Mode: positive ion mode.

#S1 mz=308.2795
57.070[49] (C4H9+), 59.050[5] (C3H7O+), 71.086[60] (C5H11+), 72.089[3], 83.086[5] (C6H11+)
85.101[61] (C6H13+), 86.105[6], 89.060[98], 90.063[5], 99.117[5] (C7H15+)
107.070[5] (C4H11O3+), 133.086[31], 151.097[100] (C6H15O4+), 152.100[11], 269.209[2]
274.093[2], 291.253[28] (C16H35O4+ (NH3 lost)), 292.256[8]
Result: Ion C16H38NO4+, likely [M+NH4]+ of C16H34O4; structure open. Likely class: Organooxygen compounds. It comes off at 5.1 min.
Possible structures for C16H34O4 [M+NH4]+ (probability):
2-[2-(2-decoxyethoxy)ethoxy]ethanol, CCCCCCCCCCOCCOCCOCCO, p=0.49
2-[2-[2-(8-methylnonoxy)ethoxy]ethoxy]ethanol, CC(C)CCCCCCCOCCOCCOCCO, p=0.14
2-[2-[2-(3-methylnonoxy)ethoxy]ethoxy]ethanol, CCCCCCC(C)CCOCCOCCOCCO, p=0.06
2-[2-[2-(7-methylnonoxy)ethoxy]ethoxy]ethanol, CCC(C)CCCCCCOCCOCCOCCO, p=0.04
other, p=0.27

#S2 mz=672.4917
57.034[6] (C3H5O+), 59.050[100] (C3H7O+), 64.978[7], 77.876[3], 97.065[4]
115.076[30] (C6H11O2+), 117.091[35] (C6H13O2+), 175.132[15] (C9H19O3+), 233.176[5] (C12H25O4+), 249.104[4]
288.786[5], 397.005[5], 447.348[5], 508.695[4], 658.708[4]
659.489[5]
Result: Ion C33H70NO12+, likely [M+NH4]+ of C33H66O12; structure open. It comes off at 4.9 min.
Possible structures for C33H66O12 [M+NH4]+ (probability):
CC(O)COC(C)COC(C)COC(C)COC(C)COC(C)COC(C)COC(C)COC(C)COC(C)COCC1CO1 (in silico), p=0.08
CC(CO)OCC(C)OCC(C)OCC(C)OCC(C)OCC(C)OCC(C)OCC(C)OCC(C)OCC(C)OCC1CO1 (in silico), p=0.03
other, p=0.89

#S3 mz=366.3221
57.070[51] (C4H9+), 59.050[10] (C3H7O+), 70.886[6], 71.086[39] (C5H11+), 81.070[6] (C6H9+)
85.101[33] (C6H13+), 89.060[100], 107.070[7] (C4H11O3+), 109.101[6] (C8H13+), 133.086[48]
133.901[5], 151.095[6], 176.208[5], 195.122[67] (C8H19O5+), 349.295[48] (C19H41O5+ (NH3 lost))
350.298[9]
Result: Ion C19H44NO5+, likely [M+NH4]+ of C19H40O5; structure open. It comes off at 5.2 min.
Possible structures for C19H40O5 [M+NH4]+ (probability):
2-[2-[2-(2-undecoxyethoxy)ethoxy]ethoxy]ethanol, CCCCCCCCCCCOCCOCCOCCOCCO, p=0.50
2-[2-[2-[2-(9-methyldecoxy)ethoxy]ethoxy]ethoxy]ethanol, CC(C)CCCCCCCCOCCOCCOCCOCCO, p=0.04
other, p=0.46

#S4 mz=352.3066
57.070[44] (C4H9+), 71.086[49] (C5H11+), 83.086[9] (C6H11+), 85.101[60] (C6H13+), 86.105[2]
89.060[100], 90.063[3], 99.117[8] (C7H15+), 107.070[7] (C4H11O3+), 124.087[9]
133.086[52], 134.089[4], 141.164[2], 148.087[8], 151.097[8] (C6H15O4+)
177.112[13], 195.123[65] (C8H19O5+), 196.127[8], 230.140[59], 231.143[6]
335.279[61] (C18H39O5+ (NH3 lost)), 336.282[12]
Result: Ion C18H42NO5+, likely [M+NH4]+ of C18H38O5; structure open. It comes off at 5.1 min.
Possible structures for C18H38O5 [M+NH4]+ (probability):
2-[2-[2-(2-decoxyethoxy)ethoxy]ethoxy]ethanol, CCCCCCCCCCOCCOCCOCCOCCO, p=0.37
2-[2-[2-[2-(8-methylnonoxy)ethoxy]ethoxy]ethoxy]ethanol, CC(C)CCCCCCCOCCOCCOCCOCCO, p=0.05
other, p=0.58

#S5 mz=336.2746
57.034[3], 57.070[33] (C4H9+), 71.086[50] (C5H11+), 72.089[2], 73.029[100] (C3H5O2+)
74.032[6], 83.086[5] (C6H11+), 85.101[53] (C6H13+), 89.060[39], 99.117[3]
107.070[2], 133.086[15], 151.097[56] (C6H15O4+), 152.100[2], 161.080[2]
179.091[19] (C7H15O5+), 291.253[15] (C16H35O4+ (CH3NO lost)), 292.256[3], 319.249[6] (C17H35O5+ (NH3 lost))
Result: Ion C17H38NO5+, likely [M+NH4]+ of C17H34O5; structure open. It comes off at 5.4 min.
Possible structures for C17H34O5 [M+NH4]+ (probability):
CCCCCCCCCCOCCOCCOCCOC=O (in silico), p=0.19
other, p=0.81

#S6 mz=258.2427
57.070[21] (C4H9+), 58.066[5] (C3H8N+), 62.060[10] (C2H8NO+), 68.036[4], 69.070[4] (C5H9+)
71.086[10] (C5H11+), 72.045[11] (C3H6NO+), 88.948[4], 89.111[4], 95.085[4] (C7H11+)
123.117[5] (C9H15+), 142.951[5], 196.130[4], 212.237[10] (C14H30N+ (CH2O2 lost)), 230.248[100] (C14H32NO+ (CO lost))
231.251[29], 240.232[45] (C15H30NO+ (H2O lost)), 240.270[8], 258.242[69] (precursor)
Result: Ion C15H32NO2+, likely [M+H]+ of C15H31NO2; structure open. It comes off at 5.2 min.
Possible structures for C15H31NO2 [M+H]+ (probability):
CCCCCCCCCCCCN(C=O)CCO (in silico), p=0.20
other, p=0.80

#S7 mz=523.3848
57.034[100] (C3H5O+), 57.927[7], 59.050[18] (C3H7O+), 99.081[8] (C6H11O+), 157.123[17] (C9H17O2+)
447.342[8]
Result: The ion is C27H55O9+. This ion alone may not settle the call. It comes off at 5.0 min.

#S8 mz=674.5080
57.034[8] (C3H5O+), 59.050[100] (C3H7O+), 60.053[4], 115.075[4] (C6H11O2+), 117.091[38] (C6H13O2+)
118.095[3], 175.133[15] (C9H19O3+), 233.176[3], 447.348[4]
Result: [M+NH4]+ of C33H68O12: PPG (11), CC(O)COC(C)COC(C)COC(C)COC(C)COC(C)COC(C)COC(C)COC(C)COC(C)COC(C)CO. It comes off at 4.8 min.
Possible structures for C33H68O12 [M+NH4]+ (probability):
PPG (11), CC(O)COC(C)COC(C)COC(C)COC(C)COC(C)COC(C)COC(C)COC(C)COC(C)COC(C)CO, p=0.94
other, p=0.06

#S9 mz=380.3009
57.070[49] (C4H9+), 59.050[4] (C3H7O+), 71.086[60] (C5H11+), 73.029[97] (C3H5O2+), 83.086[8] (C6H11+)
85.101[63] (C6H13+), 86.105[4], 87.044[53] (C4H7O2+), 89.060[100] (C4H9O2+), 99.117[4]
107.070[9] (C4H11O3+), 133.086[47] (C6H13O3+), 134.089[3], 141.164[3], 145.043[8]
151.097[7] (C6H15O4+), 177.112[12] (C8H17O4+), 195.123[83] (C8H19O5+), 196.126[8], 229.216[4]
335.279[54] (C18H39O5+ (CH3NO lost)), 336.283[14]
Result: Ion C19H42NO6+, likely [M+NH4]+ of C19H38O6; structure open. Likely class: Carboxylic acids and derivatives. It comes off at 5.3 min.
Possible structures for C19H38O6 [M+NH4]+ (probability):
CCCCCCCCCCOCCOCCOCCOCCOC=O (in silico), p=0.18
other, p=0.82

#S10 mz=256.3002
51.076[1], 57.070[3] (C4H9+), 58.066[2] (C3H8N+), 60.081[5] (C3H10N+), 67.055[1]
69.070[1] (C5H9+), 71.086[1] (C5H11+), 81.070[1], 85.101[1] (C6H13+), 91.054[1]
95.086[1], 97.101[1] (C7H13+), 109.101[1], 111.118[1] (C8H15+), 240.269[3] (C16H34N+ (CH4 lost))
256.300[100] (precursor)
Result: The ion is C17H38N+. It comes off at 5.0 min.

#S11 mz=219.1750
57.070[20] (C4H9+), 58.074[1], 81.070[1] (C6H9+), 90.977[1], 105.034[1] (C7H5O+)
119.086[1] (C9H11+), 123.080[1], 135.081[1] (C9H11O+ (C6H12 lost)), 135.117[1], 161.097[1]
161.133[1] (C12H17+ (C3H6O lost)), 163.112[6] (C11H15O+ (C4H8 lost)), 164.116[1], 203.144[3] (C14H19O+ (CH4 lost)), 204.147[1]
219.175[100] (precursor)
Result: Ion C15H23O+, likely [M+H]+ of C15H22O; structure open. It comes off at 5.2 min.
Possible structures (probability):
3,5-Di-tert-butylbenzaldehyde, CC(C)(C)c1cc(C=O)cc(C(C)(C)C)c1 as [M+H]+, p=0.37
3,5-Di-tert-butyl-4-hydroxybenzyl alcohol, CC(C)(C)c1cc(CO)cc(C(C)(C)C)c1O as [M+H-H2O]+, p=0.05
other, p=0.58

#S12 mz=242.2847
57.070[34] (C4H9+), 58.074[1], 71.086[28] (C5H11+), 72.089[2], 85.101[13] (C6H13+)
95.086[4], 97.931[1], 109.101[1], 123.117[1], 125.095[1]
130.159[2] (C8H20N+), 131.974[1], 149.132[1], 159.969[1], 162.008[1]
177.979[1], 178.974[1], 224.200[1], 242.285[100] (precursor)
Result: The ion is C16H36N+. Likely class: Organonitrogen compounds. It comes off at 4.8 min.

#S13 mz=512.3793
57.070[26] (C4H9+), 71.086[32] (C5H11+), 73.029[100] (C3H5O2+), 78.989[3], 81.022[3]
85.102[36] (C6H13+), 87.044[4] (C4H7O2+), 89.060[83] (C4H9O2+), 99.117[5] (C7H15+), 100.112[5]
133.086[53] (C6H13O3+), 134.089[4], 177.112[20] (C8H17O4+), 229.214[4], 256.263[7] (C16H34NO+)
283.264[21], 327.200[8] (C14H31O8+), 352.988[5], 467.360[6] (C24H51O8+ (CH3NO lost))
Result: Ion C25H54NO9+, likely [M+NH4]+ of C25H50O9; structure open. It comes off at 5.3 min.
Possible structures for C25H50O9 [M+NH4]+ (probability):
CCCCCCCCCCOCCOCCOCCOCCOCCOCCOCCOC=O (in silico), p=0.16
other, p=0.84

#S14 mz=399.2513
55.055[31] (C4H7+), 57.070[100] (C4H9+ from *CCCC), 59.050[6] (C3H7O+), 59.061[4], 71.086[11] (C5H11+)
83.086[34] (C6H11+), 89.060[18] (C4H9O2+), 98.984[13] (H4O4P+), 101.060[5] (C5H9O2+), 101.096[41] (C6H13O+ from *CCOCCCC)
111.044[6] (C6H7O2+), 129.054[5] (C6H9O3+), 133.086[9] (C6H13O3+), 143.011[17] (C2H8O5P+), 147.065[5] (C6H11O4+)
165.092[6] (C10H13O2+), 199.073[97] (C6H16O5P+), 200.076[5], 271.154[24], 296.295[6]
299.162[30] (C12H28O6P+ from *OP(=O)(OCCOCCCC)OCCOCCCC), 357.147[4]
Result: [M+H]+ of C18H39O7P: Tri(butoxyethyl)phosphate, CCCCOCCOP(=O)(OCCOCCCC)OCCOCCCC. Likely class: Organic phosphoric acids and derivatives. It comes off at 5.2 min.
Possible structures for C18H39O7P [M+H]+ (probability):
Tri(butoxyethyl)phosphate, CCCCOCCOP(=O)(OCCOCCCC)OCCOCCCC, p=0.94
other, p=0.06

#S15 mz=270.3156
55.055[2] (C4H7+), 57.070[42] (C4H9+), 62.061[7], 69.070[7] (C5H9+), 71.086[35] (C5H11+)
72.045[5], 72.089[2], 81.070[7], 83.086[2] (C6H11+), 85.101[23] (C6H13+)
88.076[2], 90.055[2], 95.086[6], 97.101[5] (C7H13+), 109.101[5]
123.117[4], 124.087[2], 227.176[5], 230.140[2], 244.264[13]
254.248[19], 270.316[100] (precursor)
Result: The ion is C18H40N+. It comes off at 5.3 min.

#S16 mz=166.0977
83.061[2], 84.045[5] (C4H6NO+ (C4H6N2 lost)), 84.960[12], 102.970[3], 124.087[100] (C6H10N3+ (C2H2O lost))
125.071[8] (C6H9N2O+ (C2H3N lost)), 125.091[7], 148.087[3], 166.098[30] (precursor)
Result: Ion C8H12N3O+, likely [M+H]+ of C8H11N3O; structure open. Likely class: Organonitrogen compounds. It comes off at 5.3 min.
Possible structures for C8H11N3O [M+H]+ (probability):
N-(4,6-dimethylpyrimidin-2-yl)acetamide, CC(=O)Nc1nc(C)cc(C)n1, p=0.05
N-(2,5-dimethylpyrimidin-4-yl)acetamide, CC(=O)Nc1nc(C)ncc1C (in silico), p=0.05
other, p=0.90

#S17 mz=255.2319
55.055[16] (C4H7+), 57.070[100] (C4H9+), 67.055[38] (C5H7+), 69.070[68] (C5H9+), 71.086[77] (C5H11+)
81.070[58] (C6H9+), 83.086[75] (C6H11+), 85.101[41] (C6H13+), 89.060[16], 95.086[57] (C7H11+)
97.101[50] (C7H13+), 107.086[20] (C8H11+), 109.101[42] (C8H13+), 111.081[15] (C7H11O+), 121.101[40] (C9H13+)
123.117[19] (C9H15+), 135.117[53] (C10H15+), 149.133[20], 163.148[15], 195.139[17]
209.096[46], 219.212[20] (C16H27+ (2 H2O lost))
Result: The ion is C16H31O2+. It comes off at 5.1 min.

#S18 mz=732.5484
57.034[5] (C3H5O+), 59.050[100] (C3H7O+), 64.978[3], 115.076[4], 117.091[37] (C6H13O2+)
118.094[3], 175.133[12] (C9H19O3+), 233.176[4], 447.348[3]
Result: [M+NH4]+ of C36H74O13: PPG (12), CC(O)COC(C)COC(C)COC(C)COC(C)COC(C)COC(C)COC(C)COC(C)COC(C)COC(C)COC(C)CO. It comes off at 5.0 min.
Possible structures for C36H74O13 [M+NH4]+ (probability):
PPG (12), CC(O)COC(C)COC(C)COC(C)COC(C)COC(C)COC(C)COC(C)COC(C)COC(C)COC(C)COC(C)CO, p=0.95
other, p=0.05

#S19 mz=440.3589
57.070[32] (C4H9+), 59.050[12] (C3H7O+), 71.086[43] (C5H11+), 73.065[5] (C4H9O+), 83.086[10] (C6H11+)
85.101[52] (C6H13+), 86.105[2], 87.044[50] (C4H7O2+), 89.060[100] (C4H9O2+), 90.063[6]
90.977[2], 99.117[5] (C7H15+), 117.091[6] (C6H13O2+), 133.086[65] (C6H13O3+), 134.090[2]
141.164[3], 177.113[17] (C8H17O4+), 229.217[7] (C14H29O2+), 283.175[19] (C12H27O7+), 284.180[3]
423.333[24] (C22H47O7+ (NH3 lost)), 424.335[8]
Result: Ion C22H50NO7+, likely [M+NH4]+ of C22H46O7; structure open. It comes off at 5.1 min.
Possible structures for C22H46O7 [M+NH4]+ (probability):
CCCCCCCCCCOCCOCCOCCOCCOCCOCCO, p=0.44
CC(C)CCCCCCCOCCOCCOCCOCCOCCOCCO, p=0.07
other, p=0.49

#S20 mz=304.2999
58.066[15] (C3H8N+), 90.977[6], 91.054[47] (C7H7+), 92.058[4], 113.060[4]
212.237[29] (C14H30N+ (C7H8 lost)), 213.241[6], 304.300[100] (precursor)
Result: [M]+ of C21H38N: Benzododecinium, CCCCCCCCCCCC[N+](C)(C)Cc1ccccc1, or an isomer much like it. It comes off at 5.0 min.
Possible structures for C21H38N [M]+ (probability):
Benzododecinium, CCCCCCCCCCCC[N+](C)(C)Cc1ccccc1, p=0.95
other, p=0.05

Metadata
Mass spectrometer: Q Exactive
Run type: blank
Method: C18 RP UHPLC, positive LC-MS/MS, Q Exactive
Project: Kulomo-related molecule 94NPD1
